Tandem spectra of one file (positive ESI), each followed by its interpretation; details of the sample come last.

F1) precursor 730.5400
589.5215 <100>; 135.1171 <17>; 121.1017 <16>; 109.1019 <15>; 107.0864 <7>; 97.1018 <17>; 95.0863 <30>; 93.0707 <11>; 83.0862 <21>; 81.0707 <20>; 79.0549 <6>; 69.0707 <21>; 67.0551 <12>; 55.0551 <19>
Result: Lipid: PE 35:2 (C40H76NO8P, [M+H]+). It comes off at 17.8 min.
Peak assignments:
55.0551 C4H7+
67.0551 C5H7+
69.0707 C5H9+
79.0549 C6H7+
81.0707 C6H9+
83.0862 C6H11+
93.0707 C7H9+
95.0863 C7H11+
97.1018 C7H13+
107.0864 C8H11+
109.1019 C8H13+
121.1017 C9H13+
135.1171 C10H15+
589.5215 C38H69O4+

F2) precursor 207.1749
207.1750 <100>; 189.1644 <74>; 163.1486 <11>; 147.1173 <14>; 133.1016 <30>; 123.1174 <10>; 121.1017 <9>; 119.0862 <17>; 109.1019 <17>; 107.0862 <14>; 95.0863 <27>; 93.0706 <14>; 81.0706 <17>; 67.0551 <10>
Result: Ion formula C14H23O+; adduct and structure open. It comes off at 15.1 min.
Peak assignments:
67.0551 C5H7+
81.0706 C6H9+
93.0706 C7H9+
95.0863 C7H11+
107.0862 C8H11+
109.1019 C8H13+ (loss of C6H10O)
119.0862 C9H11+ (loss of C5H12O)
121.1017 C9H13+ (loss of C5H10O)
123.1174 C9H15+ (loss of C5H8O)
133.1016 C10H13+ (loss of C4H10O)
147.1173 C11H15+ (loss of C3H8O)
163.1486 C12H19+ (loss of C2H4O)
189.1644 C14H21+ (loss of H2O)
207.1750 C14H23O+ precursor

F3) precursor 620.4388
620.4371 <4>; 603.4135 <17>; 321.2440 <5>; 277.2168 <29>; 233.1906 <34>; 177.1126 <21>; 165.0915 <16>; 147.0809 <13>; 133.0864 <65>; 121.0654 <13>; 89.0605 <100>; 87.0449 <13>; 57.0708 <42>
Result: Likely formula C32H58O10 ([M+NH4]+, ion C32H62NO10+). It comes off at 15.6 min.
Possible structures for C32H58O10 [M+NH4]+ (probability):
Igepal CA, CC(C)(C)CC(C)(C)c1ccc(OCCOCCOCCOCCOCCOCCOCCOCCOCCO)cc1 (0.48)
CCCCCCCCc1ccc(OCCOCCOCCOCCOCCOCCOCCOCCOCCO)cc1 (0.10)
other (0.42)
Peak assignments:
57.0708 C4H9+
87.0449 C4H7O2+
89.0605 C4H9O2+
121.0654 C8H9O+
133.0864 C6H13O3+
147.0809 C10H11O+
165.0915 C10H13O2+
177.1126 C8H17O4+
233.1906 C16H25O+
277.2168 C18H29O2+
321.2440 C20H33O3+
603.4135 C32H59O10+ (loss of NH3)
620.4371 C32H62NO10+ precursor

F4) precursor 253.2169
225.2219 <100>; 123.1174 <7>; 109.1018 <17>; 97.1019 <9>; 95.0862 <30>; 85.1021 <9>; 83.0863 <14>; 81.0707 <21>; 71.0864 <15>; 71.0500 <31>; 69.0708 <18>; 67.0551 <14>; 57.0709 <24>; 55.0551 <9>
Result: Ion formula C16H29O2+; adduct and structure open. Class: Fatty Acyls. It comes off at 15.9 min.
Peak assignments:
55.0551 C4H7+
57.0709 C4H9+
67.0551 C5H7+
69.0708 C5H9+
71.0500 C4H7O+
71.0864 C5H11+
81.0707 C6H9+
83.0863 C6H11+
85.1021 C6H13+
95.0862 C7H11+
97.1019 C7H13+
109.1018 C8H13+
123.1174 C9H15+
225.2219 C15H29O+ (loss of CO)

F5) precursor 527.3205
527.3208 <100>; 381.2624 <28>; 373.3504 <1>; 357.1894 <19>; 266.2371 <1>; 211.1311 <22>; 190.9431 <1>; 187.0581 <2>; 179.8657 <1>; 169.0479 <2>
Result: Rha-C10-C10, CCCCCCCC(CC(=O)O)OC(=O)CC(CCCCCCC)OC1OC(C)C(O)C(O)C1O or a close isomer (C26H48O9, [M+Na]+). Class: Fatty Acyls. It comes off at 16.3 min.
Possible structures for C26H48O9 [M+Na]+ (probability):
Rha-C10-C10, CCCCCCCC(CC(=O)O)OC(=O)CC(CCCCCCC)OC1OC(C)C(O)C(O)C1O (0.40)
other (0.60)
Peak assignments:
169.0479 C6H10NaO4+
187.0581 C6H12NaO5+
211.1311 C10H20NaO3+
357.1894 C16H30NaO7+
381.2624 C20H38NaO5+
527.3208 C26H48NaO9+ precursor

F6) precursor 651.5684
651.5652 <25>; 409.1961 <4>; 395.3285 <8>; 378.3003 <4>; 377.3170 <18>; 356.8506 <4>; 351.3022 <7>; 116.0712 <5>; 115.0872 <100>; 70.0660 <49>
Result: Likely formula C39H74N2O5 ([M+H]+, ion C39H75N2O5+). Class: Carboxylic acids and derivatives. It comes off at 20.4 min.
Possible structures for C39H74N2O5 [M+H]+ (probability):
CCCCCCCCC=CCCCCCCCC(=O)OC(CCCCCCCCCCCCC)CC(=O)NC(CCCN)C(=O)O (in silico) (0.12)
CCCCCCCCC=CCCCCCCCC(=O)OC(CCCCCCCC)CCCCCCC(=O)NC(CCCN)C(=O)O (0.08)
CCCCCCC=CCCCCCCCC(=O)OC(CCCCCCCCC)CCCCCCCC(=O)NC(CCCN)C(=O)O (0.05)
other (0.75)
Peak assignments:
70.0660 C4H8N+
115.0872 C5H11N2O+
116.0712 C5H10NO2+
351.3022 C21H39N2O2+
377.3170 C23H41N2O2+
395.3285 C23H43N2O3+
651.5652 C39H75N2O5+ precursor

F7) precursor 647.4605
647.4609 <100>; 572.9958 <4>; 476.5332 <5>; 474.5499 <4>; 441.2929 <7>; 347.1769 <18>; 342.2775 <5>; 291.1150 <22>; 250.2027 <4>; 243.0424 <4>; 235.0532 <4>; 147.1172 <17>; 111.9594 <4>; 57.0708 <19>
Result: Likely formula C42H63O3P ([M+H]+, ion C42H64O3P+). Class: Benzene and substituted derivatives. It comes off at 18.6 min.
Possible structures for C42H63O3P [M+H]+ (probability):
Irgafos 168, CC(C)(C)c1ccc(OP(Oc2ccc(C(C)(C)C)cc2C(C)(C)C)Oc2ccc(C(C)(C)C)cc2C(C)(C)C)c(C(C)(C)C)c1 (0.29)
tris(3,5-ditert-butylphenyl) phosphite, CC(C)(C)c1cc(OP(Oc2cc(C(C)(C)C)cc(C(C)(C)C)c2)Oc2cc(C(C)(C)C)cc(C(C)(C)C)c2)cc(C(C)(C)C)c1 (0.14)
tris(2,3-ditert-butylphenyl) phosphite, CC(C)(C)c1cccc(OP(Oc2cccc(C(C)(C)C)c2C(C)(C)C)Oc2cccc(C(C)(C)C)c2C(C)(C)C)c1C(C)(C)C (0.06)
tris(2,5-ditert-butylphenyl) phosphite, CC(C)(C)c1ccc(C(C)(C)C)c(OP(Oc2cc(C(C)(C)C)ccc2C(C)(C)C)Oc2cc(C(C)(C)C)ccc2C(C)(C)C)c1 (0.05)
tris(2,6-ditert-butylphenyl) phosphite, CC(C)(C)c1cccc(C(C)(C)C)c1OP(Oc1c(C(C)(C)C)cccc1C(C)(C)C)Oc1c(C(C)(C)C)cccc1C(C)(C)C (0.04)
other (0.42)
Peak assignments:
57.0708 C4H9+
147.1172 C11H15+
235.0532 C12H12O3P+
291.1150 C16H20O3P+
647.4609 C42H64O3P+ precursor

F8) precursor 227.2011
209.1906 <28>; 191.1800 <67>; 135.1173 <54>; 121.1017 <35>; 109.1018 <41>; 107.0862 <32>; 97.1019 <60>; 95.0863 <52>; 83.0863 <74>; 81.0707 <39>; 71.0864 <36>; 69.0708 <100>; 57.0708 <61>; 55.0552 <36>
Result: Ion formula C14H27O2+; adduct and structure open. It comes off at 15.7 min.
Peak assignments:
55.0552 C4H7+
57.0708 C4H9+
69.0708 C5H9+
71.0864 C5H11+
81.0707 C6H9+
83.0863 C6H11+
95.0863 C7H11+
97.1019 C7H13+
107.0862 C8H11+
109.1018 C8H13+
121.1017 C9H13+
191.1800 C14H23+ (loss of 2 H2O)
209.1906 C14H25O+ (loss of H2O)

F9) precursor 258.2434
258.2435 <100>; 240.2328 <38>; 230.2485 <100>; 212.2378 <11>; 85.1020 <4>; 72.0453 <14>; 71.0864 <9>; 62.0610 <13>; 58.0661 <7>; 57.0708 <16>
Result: Likely formula C15H31NO2 ([M+H]+, ion C15H32NO2+). Class: Carboxylic acids and derivatives. It comes off at 15.6 min.
Possible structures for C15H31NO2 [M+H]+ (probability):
CCCCCCCCCCCCN(C=O)CCO (in silico) (0.20)
other (0.80)
Peak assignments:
57.0708 C4H9+
58.0661 C3H8N+
62.0610 C2H8NO+
71.0864 C5H11+
72.0453 C3H6NO+
85.1020 C6H13+
212.2378 C14H30N+ (loss of CH2O2)
230.2485 C14H32NO+ (loss of CO)
240.2328 C15H30NO+ (loss of H2O)
258.2435 C15H32NO2+ precursor

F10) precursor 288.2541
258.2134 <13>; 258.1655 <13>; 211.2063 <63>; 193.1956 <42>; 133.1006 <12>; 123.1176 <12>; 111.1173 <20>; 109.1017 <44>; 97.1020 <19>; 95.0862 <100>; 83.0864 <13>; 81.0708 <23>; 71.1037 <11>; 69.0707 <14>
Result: Ion formula C16H34NO3+; adduct and structure open. It comes off at 15.9 min.
Peak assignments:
69.0707 C5H9+
81.0708 C6H9+
83.0864 C6H11+
95.0862 C7H11+
97.1020 C7H13+
109.1017 C8H13+
111.1173 C8H15+
123.1176 C9H15+
193.1956 C14H25+ (loss of C2H9NO3)
211.2063 C14H27O+ (loss of C2H7NO2)

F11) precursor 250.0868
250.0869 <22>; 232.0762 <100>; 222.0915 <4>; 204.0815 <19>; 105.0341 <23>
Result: Ion formula C16H12NO2+; adduct and structure open. It comes off at 16.3 min.
Peak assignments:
105.0341 C7H5O+
204.0815 C15H10N+ (loss of CH2O2)
222.0915 C15H12NO+ (loss of CO)
232.0762 C16H10NO+ (loss of H2O)
250.0869 C16H12NO2+ precursor

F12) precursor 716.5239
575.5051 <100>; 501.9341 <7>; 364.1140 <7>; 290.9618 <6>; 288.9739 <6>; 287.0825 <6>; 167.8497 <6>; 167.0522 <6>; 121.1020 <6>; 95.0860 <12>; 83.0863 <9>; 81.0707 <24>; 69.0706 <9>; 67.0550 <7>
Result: [M+H]+ of PE 34:2, C39H74NO8P (rule-based lipid annotation). Only the total of carbons and double bonds is known. It comes off at 20.3 min.
Peak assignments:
67.0550 C5H7+
69.0706 C5H9+
81.0707 C6H9+
83.0863 C6H11+
95.0860 C7H11+
121.1020 C9H13+
575.5051 C37H67O4+

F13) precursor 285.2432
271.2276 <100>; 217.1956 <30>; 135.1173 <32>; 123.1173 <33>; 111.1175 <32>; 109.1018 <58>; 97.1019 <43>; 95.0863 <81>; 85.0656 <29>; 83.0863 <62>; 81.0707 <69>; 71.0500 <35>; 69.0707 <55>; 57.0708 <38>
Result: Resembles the [M+H]+ spectrum of Methyl 12-hydroxyoctadecanoate (CCCCCCC(O)CCCCCCCCCCC(=O)OC, m/z 315.2894); the precursor differs by -C2H6. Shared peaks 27, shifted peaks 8. Ion C17H33O3+, neutral C17H32O3. The link is tentative. It comes off at 15.2 min.
Peak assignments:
57.0708 C4H9+
69.0707 C5H9+
71.0500 C4H7O+
81.0707 C6H9+
83.0863 C6H11+
85.0656 C5H9O+
95.0863 C7H11+
97.1019 C7H13+
109.1018 C8H13+
111.1175 C8H15+
123.1173 C9H15+
135.1173 C10H15+
217.1956 C16H25+ (loss of CH8O3)

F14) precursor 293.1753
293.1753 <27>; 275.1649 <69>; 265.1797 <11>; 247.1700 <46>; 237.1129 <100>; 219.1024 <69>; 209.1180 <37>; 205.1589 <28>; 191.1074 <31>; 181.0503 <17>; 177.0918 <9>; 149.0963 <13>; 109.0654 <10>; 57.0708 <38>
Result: Ion formula C17H25O4+; adduct and structure open. It comes off at 15.9 min.
Peak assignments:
57.0708 C4H9+
109.0654 C7H9O+
149.0963 C10H13O+
177.0918 C11H13O2+
181.0503 C9H9O4+
191.1074 C12H15O2+
205.1589 C14H21O+ (loss of C3H4O3)
209.1180 C12H17O3+ (loss of C5H8O)
219.1024 C13H15O3+ (loss of C4H10O)
237.1129 C13H17O4+ (loss of C4H8)
247.1700 C16H23O2+ (loss of CH2O2)
275.1649 C17H23O3+ (loss of H2O)
293.1753 C17H25O4+ precursor

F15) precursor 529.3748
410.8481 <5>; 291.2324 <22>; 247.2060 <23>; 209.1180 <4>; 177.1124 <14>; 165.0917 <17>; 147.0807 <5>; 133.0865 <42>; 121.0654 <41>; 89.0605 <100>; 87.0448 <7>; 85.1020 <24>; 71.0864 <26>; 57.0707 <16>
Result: Likely formula C29H52O8 ([M+H]+, ion C29H53O8+). Class: Phenol ethers. It comes off at 16.1 min.
Possible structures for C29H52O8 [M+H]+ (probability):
CCCCCCCCCc1ccc(OCCOCCOCCOCCOCCOCCOCCO)cc1 (0.43)
CCCCCCC(C)(C)c1ccc(OCCOCCOCCOCCOCCOCCOCCO)cc1 (0.05)
CCCCCCCCCc1ccccc1OCCOCCOCCOCCOCCOCCOCCO (0.03)
other (0.49)
Peak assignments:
57.0707 C4H9+
71.0864 C5H11+
85.1020 C6H13+
87.0448 C4H7O2+
121.0654 C8H9O+
147.0807 C10H11O+
165.0917 C10H13O2+
209.1180 C12H17O3+
247.2060 C17H27O+
291.2324 C19H31O2+

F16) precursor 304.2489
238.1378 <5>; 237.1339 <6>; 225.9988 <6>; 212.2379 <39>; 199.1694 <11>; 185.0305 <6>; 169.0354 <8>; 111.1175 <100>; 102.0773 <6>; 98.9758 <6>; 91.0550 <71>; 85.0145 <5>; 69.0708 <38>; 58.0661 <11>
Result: Ion formula C16H34NO4+; adduct and structure open. It comes off at 15.5 min.
Peak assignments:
69.0708 C5H9+
91.0550 C7H7+
111.1175 C8H15+
199.1694 C12H23O2+
212.2379 C14H30N+ (loss of C2H4O4)

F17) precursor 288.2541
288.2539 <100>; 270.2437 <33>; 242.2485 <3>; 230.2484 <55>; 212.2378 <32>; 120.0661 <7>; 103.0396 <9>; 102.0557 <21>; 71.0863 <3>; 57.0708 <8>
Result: Likely formula C16H33NO3 ([M+H]+, ion C16H34NO3+). It comes off at 15.4 min.
Peak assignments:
57.0708 C4H9+
71.0863 C5H11+
102.0557 C4H8NO2+
103.0396 C4H7O3+
120.0661 C4H10NO3+
212.2378 C14H30N+ (loss of C2H4O3)
230.2484 C14H32NO+ (loss of C2H2O2)
242.2485 C15H32NO+ (loss of CH2O2)
270.2437 C16H32NO2+ (loss of H2O)
288.2539 C16H34NO3+ precursor

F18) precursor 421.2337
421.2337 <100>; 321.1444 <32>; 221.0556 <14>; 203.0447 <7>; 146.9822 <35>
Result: Likely formula C18H39O7P ([M+Na]+, ion C18H39NaO7P+). Class: Organic phosphoric acids and derivatives. It comes off at 15.2 min.
Possible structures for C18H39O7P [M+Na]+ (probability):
Tri(butoxyethyl)phosphate, CCCCOCCOP(=O)(OCCOCCCC)OCCOCCCC (0.17)
other (0.83)
Peak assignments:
146.9822 C2H5NaO4P+
203.0447 C6H13NaO4P+
221.0556 C6H15NaO5P+
321.1444 C12H27NaO6P+
421.2337 C18H39NaO7P+ precursor

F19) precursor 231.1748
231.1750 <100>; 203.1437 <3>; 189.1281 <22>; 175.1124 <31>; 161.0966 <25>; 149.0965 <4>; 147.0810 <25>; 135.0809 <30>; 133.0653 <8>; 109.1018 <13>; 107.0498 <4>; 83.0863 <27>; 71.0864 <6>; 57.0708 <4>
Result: Ion formula C16H23O+; adduct and structure open. It comes off at 15.9 min.
Peak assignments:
57.0708 C4H9+
71.0864 C5H11+
83.0863 C6H11+
107.0498 C7H7O+
109.1018 C8H13+
133.0653 C9H9O+ (loss of C7H14)
135.0809 C9H11O+ (loss of C7H12)
147.0810 C10H11O+ (loss of C6H12)
149.0965 C10H13O+ (loss of C6H10)
161.0966 C11H13O+ (loss of C5H10)
175.1124 C12H15O+ (loss of C4H8)
189.1281 C13H17O+ (loss of C3H6)
203.1437 C14H19O+ (loss of C2H4)
231.1750 C16H23O+ precursor

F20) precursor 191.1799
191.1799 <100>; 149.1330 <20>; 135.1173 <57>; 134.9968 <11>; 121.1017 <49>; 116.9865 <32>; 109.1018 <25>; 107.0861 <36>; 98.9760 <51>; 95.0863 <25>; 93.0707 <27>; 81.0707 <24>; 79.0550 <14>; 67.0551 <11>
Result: Ion formula C14H23+; adduct and structure open. It comes off at 15.7 min.
Peak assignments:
67.0551 C5H7+
79.0550 C6H7+
81.0707 C6H9+
93.0707 C7H9+ (loss of C7H14)
95.0863 C7H11+ (loss of C7H12)
107.0861 C8H11+ (loss of C6H12)
109.1018 C8H13+ (loss of C6H10)
121.1017 C9H13+ (loss of C5H10)
135.1173 C10H15+ (loss of C4H8)
149.1330 C11H17+ (loss of C3H6)
191.1799 C14H23+ precursor

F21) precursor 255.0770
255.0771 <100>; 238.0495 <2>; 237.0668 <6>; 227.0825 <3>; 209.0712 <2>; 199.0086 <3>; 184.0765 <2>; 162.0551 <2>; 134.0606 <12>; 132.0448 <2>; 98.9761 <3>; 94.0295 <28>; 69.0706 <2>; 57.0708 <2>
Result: Likely formula C14H10N2O3 ([M+H]+, ion C14H11N2O3+). It comes off at 21.7 min.
Possible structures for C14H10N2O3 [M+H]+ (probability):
O=C1NC(c2ccco2)=NC1=Cc1ccc(O)cc1 (in silico) (0.10)
other (0.90)
Peak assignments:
94.0295 C5H4NO+
132.0448 C8H6NO+
134.0606 C8H8NO+
162.0551 C9H8NO2+ (loss of C5H3NO)
184.0765 C12H10NO+ (loss of C2HNO2)
209.0712 C13H9N2O+ (loss of CH2O2)
227.0825 C13H11N2O2+ (loss of CO)
237.0668 C14H9N2O2+ (loss of H2O)
255.0771 C14H11N2O3+ precursor

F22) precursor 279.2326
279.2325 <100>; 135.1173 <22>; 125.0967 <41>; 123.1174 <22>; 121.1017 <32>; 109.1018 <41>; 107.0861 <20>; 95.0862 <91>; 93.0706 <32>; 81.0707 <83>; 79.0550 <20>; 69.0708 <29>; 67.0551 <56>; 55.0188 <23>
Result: Ion formula C18H31O2+; adduct and structure open. Class: Fatty Acyls. It comes off at 15.7 min.
Peak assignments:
55.0188 C3H3O+
67.0551 C5H7+
69.0708 C5H9+
79.0550 C6H7+
81.0707 C6H9+
93.0706 C7H9+
95.0862 C7H11+
107.0861 C8H11+
109.1018 C8H13+
121.1017 C9H13+
123.1174 C9H15+
125.0967 C8H13O+
135.1173 C10H15+
279.2325 C18H31O2+ precursor

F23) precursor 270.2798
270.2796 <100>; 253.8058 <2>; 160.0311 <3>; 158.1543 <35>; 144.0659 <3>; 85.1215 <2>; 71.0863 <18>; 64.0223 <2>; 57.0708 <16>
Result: Likely formula C17H35NO ([M+H]+, ion C17H36NO+). It comes off at 16.6 min.
Possible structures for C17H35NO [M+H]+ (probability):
N,N-bis(2-ethylhexyl)formamide, CCCCC(CC)CN(C=O)CC(CC)CCCC (0.28)
N,N-dioctylformamide, CCCCCCCCN(C=O)CCCCCCCC (0.06)
N-octylnonanamide, CCCCCCCCNC(=O)CCCCCCCC (0.04)
other (0.62)
Peak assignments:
57.0708 C4H9+
71.0863 C5H11+
158.1543 C9H20NO+
270.2796 C17H36NO+ precursor

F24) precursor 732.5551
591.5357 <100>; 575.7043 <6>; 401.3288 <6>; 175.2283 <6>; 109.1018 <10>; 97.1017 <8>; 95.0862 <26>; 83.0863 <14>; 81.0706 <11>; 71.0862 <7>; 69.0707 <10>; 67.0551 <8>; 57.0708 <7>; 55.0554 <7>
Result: Lipid: PE 35:1 (C40H78NO8P, [M+H]+). It comes off at 19.6 min.
Peak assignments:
55.0554 C4H7+
57.0708 C4H9+
67.0551 C5H7+
69.0707 C5H9+
71.0862 C5H11+
81.0706 C6H9+
83.0863 C6H11+
95.0862 C7H11+
97.1017 C7H13+
109.1018 C8H13+
401.3288 C23H45O5+
591.5357 C38H71O4+

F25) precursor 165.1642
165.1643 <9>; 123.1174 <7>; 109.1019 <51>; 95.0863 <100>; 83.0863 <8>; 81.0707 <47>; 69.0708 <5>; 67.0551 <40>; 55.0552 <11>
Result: Ion formula C12H21+; adduct and structure open. It comes off at 15.1 min.
Possible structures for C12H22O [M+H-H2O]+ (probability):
Geosmin, CC1CCCC2(C)CCCCC12O (0.06)
dodeca-3,5-dien-2-ol, CCCCCCC=CC=CC(C)O (0.06)
CCC=CC=CC(O)CCCCC (in silico) (0.03)
other (0.85)
Peak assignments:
55.0552 C4H7+
67.0551 C5H7+ (loss of C7H14)
69.0708 C5H9+ (loss of C7H12)
81.0707 C6H9+ (loss of C6H12)
83.0863 C6H11+ (loss of C6H10)
95.0863 C7H11+ (loss of C5H10)
109.1019 C8H13+ (loss of C4H8)
123.1174 C9H15+ (loss of C3H6)
165.1643 C12H21+ precursor

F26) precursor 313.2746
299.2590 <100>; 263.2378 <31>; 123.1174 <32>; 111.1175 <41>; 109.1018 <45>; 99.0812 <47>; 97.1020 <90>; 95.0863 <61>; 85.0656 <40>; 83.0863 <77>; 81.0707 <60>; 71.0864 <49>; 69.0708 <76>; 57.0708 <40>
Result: Ion formula C19H37O3+; adduct and structure open. Class: Fatty Acyls. It comes off at 16.0 min.
Peak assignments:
57.0708 C4H9+
69.0708 C5H9+
71.0864 C5H11+
81.0707 C6H9+
83.0863 C6H11+
85.0656 C5H9O+
95.0863 C7H11+
97.1020 C7H13+
99.0812 C6H11O+
109.1018 C8H13+
111.1175 C8H15+
123.1174 C9H15+
263.2378 C18H31O+ (loss of CH6O2)
299.2590 C18H35O3+ (loss of CH2)

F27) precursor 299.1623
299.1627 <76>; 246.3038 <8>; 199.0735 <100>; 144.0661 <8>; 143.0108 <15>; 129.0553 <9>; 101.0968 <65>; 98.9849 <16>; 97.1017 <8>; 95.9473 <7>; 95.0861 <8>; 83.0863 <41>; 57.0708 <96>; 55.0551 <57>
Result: Neutral formula C12H27O6P ([M+H]+); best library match Bis(2-butoxyethyl) hydrogen phosphate, SMILES O(CCCC)CCOP(=O)(O)OCCOCCCC. It comes off at 15.2 min.
Peak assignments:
55.0551 C4H7+
57.0708 C4H9+ (*CCCC)
83.0863 C6H11+
98.9849 H4O4P+
101.0968 C6H13O+ (*CCOCCCC)
143.0108 C2H8O5P+
199.0735 C6H16O5P+ (*OP(=O)(O)OCCOCCCC)
299.1627 C12H28O6P+ precursor

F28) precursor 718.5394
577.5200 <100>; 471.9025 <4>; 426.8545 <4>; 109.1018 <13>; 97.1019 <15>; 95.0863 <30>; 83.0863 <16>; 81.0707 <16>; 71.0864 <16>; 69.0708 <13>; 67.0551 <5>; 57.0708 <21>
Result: phosphatidylethanolamine; PE 34:1; C39H76NO8P; [M+H]+. It comes off at 18.1 min.
Peak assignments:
57.0708 C4H9+
67.0551 C5H7+
69.0708 C5H9+
71.0864 C5H11+
81.0707 C6H9+
83.0863 C6H11+
95.0863 C7H11+
97.1019 C7H13+
109.1018 C8H13+
577.5200 C37H69O4+

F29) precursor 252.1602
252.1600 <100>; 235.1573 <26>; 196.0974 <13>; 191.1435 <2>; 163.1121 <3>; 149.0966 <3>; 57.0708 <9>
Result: Putatively 2,6-Di-tert-butyl-4-nitrophenol (C14H21NO3, [M+H]+): CC(C)(C)c1cc([N+](=O)[O-])cc(C(C)(C)C)c1O. It comes off at 15.3 min.
Peak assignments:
57.0708 C4H9+ (*C(C)(C)C)
149.0966 C10H13O+
163.1121 C11H15O+ (loss of C3H7NO2)
191.1435 C13H19O+ (loss of CH3NO2)
196.0974 C10H14NO3+ (*c1cc([N+](=O)[O-])cc(C(C)(C)C)c1O)
235.1573 C14H21NO2+•
252.1600 C14H22NO3+ precursor

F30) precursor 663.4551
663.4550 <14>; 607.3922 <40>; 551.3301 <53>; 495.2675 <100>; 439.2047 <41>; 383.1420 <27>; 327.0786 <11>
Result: Level 2: Tris(2,4-di-tert-butylphenyl)phosphate | C42H63O4P | [M+H]+ | CC(C)(C)c1ccc(OP(=O)(Oc2ccc(C(C)(C)C)cc2C(C)(C)C)Oc2ccc(C(C)(C)C)cc2C(C)(C)C)c(C(C)(C)C)c1. Class: Organic phosphoric acids and derivatives. It comes off at 17.5 min.
Peak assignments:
383.1420 C22H24O4P+
439.2047 C26H32O4P+
495.2675 C30H40O4P+
551.3301 C34H48O4P+
607.3922 C38H56O4P+ (loss of C4H8)
663.4550 C42H64O4P+ precursor

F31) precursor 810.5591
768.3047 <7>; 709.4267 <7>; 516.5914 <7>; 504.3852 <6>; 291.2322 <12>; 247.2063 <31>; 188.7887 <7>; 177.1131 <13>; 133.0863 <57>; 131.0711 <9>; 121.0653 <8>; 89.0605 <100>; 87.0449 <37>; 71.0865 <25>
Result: Likely formula C41H76O14 ([M+NH4]+, ion C41H80NO14+). Class: Phenol ethers. It comes off at 16.0 min.
Possible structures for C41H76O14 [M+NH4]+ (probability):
CCCCCCCCCc1ccc(OCCOCCOCCOCCOCCOCCOCCOCCOCCOCCOCCOCCOCCO)cc1 (0.46)
CCCCCCC(C)(C)c1ccc(OCCOCCOCCOCCOCCOCCOCCOCCOCCOCCOCCOCCOCCO)cc1 (0.07)
CCC(C)CCC(CC)c1ccc(OCCOCCOCCOCCOCCOCCOCCOCCOCCOCCOCCOCCOCCO)cc1 (0.05)
CCCCCC(C)(CC)c1ccc(OCCOCCOCCOCCOCCOCCOCCOCCOCCOCCOCCOCCOCCO)cc1 (0.04)
other (0.38)
Peak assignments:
71.0865 C5H11+
87.0449 C4H7O2+
89.0605 C4H9O2+
121.0653 C8H9O+
131.0711 C6H11O3+
133.0863 C6H13O3+
177.1131 C8H17O4+
247.2063 C17H27O+
291.2322 C19H31O2+

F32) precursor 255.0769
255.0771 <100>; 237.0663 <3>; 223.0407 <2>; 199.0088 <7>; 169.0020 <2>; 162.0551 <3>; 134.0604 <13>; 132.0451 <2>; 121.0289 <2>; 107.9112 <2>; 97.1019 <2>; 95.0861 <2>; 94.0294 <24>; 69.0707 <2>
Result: Likely formula C14H10N2O3 ([M+H]+, ion C14H11N2O3+). It comes off at 22.1 min.
Possible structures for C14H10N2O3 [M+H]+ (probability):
O=C1NC(c2ccco2)=NC1=Cc1ccc(O)cc1 (in silico) (0.10)
other (0.90)
Peak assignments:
94.0294 C5H4NO+
121.0289 C7H5O2+
132.0451 C8H6NO+
134.0604 C8H8NO+
162.0551 C9H8NO2+ (loss of C5H3NO)
237.0663 C14H9N2O2+ (loss of H2O)
255.0771 C14H11N2O3+ precursor

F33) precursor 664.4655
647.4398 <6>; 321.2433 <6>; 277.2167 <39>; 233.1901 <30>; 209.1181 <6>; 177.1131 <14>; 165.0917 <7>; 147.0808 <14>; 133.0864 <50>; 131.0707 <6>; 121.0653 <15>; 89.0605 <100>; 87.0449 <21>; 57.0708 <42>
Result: Likely formula C34H62O11 ([M+NH4]+, ion C34H66NO11+). It comes off at 15.6 min.
Possible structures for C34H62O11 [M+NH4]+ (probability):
Oxtoxynol-10, CC(C)(C)CC(C)(C)c1ccc(OCCOCCOCCOCCOCCOCCOCCOCCOCCOCCO)cc1 (0.48)
CCCCCCCCc1ccc(OCCOCCOCCOCCOCCOCCOCCOCCOCCOCCO)cc1 (0.10)
other (0.42)
Peak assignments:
57.0708 C4H9+
87.0449 C4H7O2+
89.0605 C4H9O2+
121.0653 C8H9O+
131.0707 C6H11O3+
133.0864 C6H13O3+
147.0808 C10H11O+
165.0917 C10H13O2+
177.1131 C8H17O4+
209.1181 C12H17O3+
233.1901 C16H25O+
277.2167 C18H29O2+
321.2433 C20H33O3+
647.4398 C34H63O11+ (loss of NH3)

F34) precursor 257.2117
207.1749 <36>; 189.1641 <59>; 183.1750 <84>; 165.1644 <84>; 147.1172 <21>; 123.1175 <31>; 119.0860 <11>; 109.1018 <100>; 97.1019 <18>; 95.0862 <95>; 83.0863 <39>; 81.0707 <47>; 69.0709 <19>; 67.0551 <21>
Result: Ion formula C15H29O3+; adduct and structure open. It comes off at 15.1 min.
Peak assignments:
67.0551 C5H7+
69.0709 C5H9+
81.0707 C6H9+
83.0863 C6H11+
95.0862 C7H11+
97.1019 C7H13+
109.1018 C8H13+
119.0860 C9H11+
123.1175 C9H15+
165.1644 C12H21+ (loss of C3H8O3)
183.1750 C12H23O+ (loss of C3H6O2)
189.1641 C14H21+ (loss of CH8O3)
207.1749 C14H23O+ (loss of CH6O2)

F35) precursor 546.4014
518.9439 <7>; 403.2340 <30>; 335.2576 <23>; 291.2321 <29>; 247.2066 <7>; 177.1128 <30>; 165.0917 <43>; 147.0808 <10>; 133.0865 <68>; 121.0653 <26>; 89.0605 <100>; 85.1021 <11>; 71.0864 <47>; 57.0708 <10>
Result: Likely formula C29H52O8 ([M+NH4]+, ion C29H56NO8+). Class: Phenol ethers. It comes off at 16.0 min.
Possible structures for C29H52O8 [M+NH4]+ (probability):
CCCCCCCCCc1ccc(OCCOCCOCCOCCOCCOCCOCCO)cc1 (0.49)
CCCCCCC(C)(C)c1ccc(OCCOCCOCCOCCOCCOCCOCCO)cc1 (0.06)
CCC(C)CCC(CC)c1ccc(OCCOCCOCCOCCOCCOCCOCCO)cc1 (0.05)
CC(C)CCCCCCc1ccc(OCCOCCOCCOCCOCCOCCOCCO)cc1 (0.03)
other (0.37)
Peak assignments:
57.0708 C4H9+
71.0864 C5H11+
85.1021 C6H13+
121.0653 C8H9O+
147.0808 C10H11O+
165.0917 C10H13O2+
247.2066 C17H27O+
291.2321 C19H31O2+
403.2340 C20H35O8+

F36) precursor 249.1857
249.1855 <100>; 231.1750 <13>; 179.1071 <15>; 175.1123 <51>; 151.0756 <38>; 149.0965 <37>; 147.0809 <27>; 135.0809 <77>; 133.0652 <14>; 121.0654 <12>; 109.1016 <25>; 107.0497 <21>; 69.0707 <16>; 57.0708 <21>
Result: Likely formula C16H24O2 ([M+H]+, ion C16H25O2+). It comes off at 15.2 min.
Peak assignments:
57.0708 C4H9+
69.0707 C5H9+
107.0497 C7H7O+
109.1016 C8H13+
121.0654 C8H9O+
133.0652 C9H9O+
135.0809 C9H11O+
147.0809 C10H11O+
149.0965 C10H13O+
151.0756 C9H11O2+ (loss of C7H14)
175.1123 C12H15O+ (loss of C4H10O)
179.1071 C11H15O2+ (loss of C5H10)
231.1750 C16H23O+ (loss of H2O)
249.1855 C16H25O2+ precursor

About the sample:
Organism or sample type: Pseudomonas frederiksbergensis
Acquired on: Q Exactive
Preparation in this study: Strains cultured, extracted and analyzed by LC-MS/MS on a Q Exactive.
Strain: OS210
Project: Tiny Earth JGI strains Batch 1
Keywords: Tiny Earth, JGI, Antibiotic Discovery
